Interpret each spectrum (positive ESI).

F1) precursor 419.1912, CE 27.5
strong (>30%): 69.0344 [C4H5O+] 81.0706 [C6H9+] 85.0291 [C4H5O2+] 87.0084 [C3H3O3+] 93.0704 [C7H9+] 97.0288 [C5H5O2+] 105.0186 [C3H5O4+] 107.0859 [C8H11+] 127.0390 [C6H7O3+] 135.1170 [C10H15+] 153.1275 [C10H17O+]
medium (5-30%): 71.0499 [C4H7O+] 81.0343 [C5H5O+] 95.0860 [C7H11+]
Annotation: Likely formula C19H30O10 ([M+H]+, ion C19H31O10+).

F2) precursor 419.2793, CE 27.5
strong (>30%): 57.0707 [C4H9+] 67.0551 [C5H7+] 95.0496 [C6H7O+] 109.1015 [C8H13+] 135.0805 [C9H11O+] 257.1901 [C18H25O+] 299.2005 [C20H27O2+] 401.2688 [C25H37O4+ (loss of H2O)]
medium (5-30%): 85.0654 [C5H9O+] 95.0862 [C7H11+] 107.0860 [C8H11+] 119.0857 [C9H11+] 133.1012 [C10H13+] 159.1170 [C12H15+]
Annotation: Composition C25H39O5+; not identified further.

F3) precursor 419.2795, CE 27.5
strong (>30%): 55.0552 [C4H7+] 83.0499 [C5H7O+] 151.0756 [C9H11O2+] 401.2691 [C25H37O4+ (loss of H2O)]
medium (5-30%): 69.9379 81.0704 [C6H9+] 91.0550 [C7H7+] 93.0704 [C7H9+] 105.0704 [C8H9+] 107.0860 [C8H11+] 119.0856 [C9H11+] 159.1169 [C12H15+] 177.1276 [C12H17O+] 319.2262
Annotation: Composition C25H39O5+; not identified further.

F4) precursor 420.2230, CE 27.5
strong (>30%): 81.0706 [C6H9+] 85.0291 [C4H5O2+] 105.0187 [C3H5O4+] 137.1326 [C10H17+]
medium (5-30%): 69.0343 [C4H5O+] 81.0342 [C5H5O+] 87.0083 [C3H3O3+] 95.0861 [C7H11+] 97.0290 [C5H5O2+] 109.0289 [C6H5O2+] 127.0392 [C6H7O3+] 145.0495 [C6H9O4+] 231.0498 [C9H11O7+] 249.0611 [C9H13O8+]
Annotation: Likely formula C19H30O9 ([M+NH4]+, ion C19H34NO9+).
Chance of each structure for C19H30O9 [M+NH4]+: C=CC(C)(CCC=C(C)C)OC1OC(COC(=O)CC(=O)O)C(O)C(O)C1O 44% | CC(C)=CCCC(C)=CCOC1OC(COC(=O)CC(=O)O)C(O)C(O)C1O 33% | not listed 23%

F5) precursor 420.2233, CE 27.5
strong (>30%): 81.0706 [C6H9+] 137.1326 [C10H17+]
medium (5-30%): 79.0549 [C6H7+] 85.0290 [C4H5O2+] 91.0549 [C7H7+] 95.0861 [C7H11+] 97.0290 [C5H5O2+] 97.0655 [C6H9O+] 105.0187 [C3H5O4+] 127.0392 [C6H7O3+] 163.0391 [C9H7O3+] 215.0697 259.0964
weak (<5%): 231.0506 [C9H11O7+]
Annotation: Likely formula C19H30O9 ([M+NH4]+, ion C19H34NO9+).
Chance of each structure for C19H30O9 [M+NH4]+: CC(C)=CCCC(C)=CCOC1OC(COC(=O)CC(=O)O)C(O)C(O)C1O 19% | C=CC(C)(CCC=C(C)C)OC1OC(COC(=O)CC(=O)O)C(O)C(O)C1O 16% | not listed 65%

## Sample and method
Species named by the depositors: Solidago canadensis
Mass spectrometer: Q Exactive
Project: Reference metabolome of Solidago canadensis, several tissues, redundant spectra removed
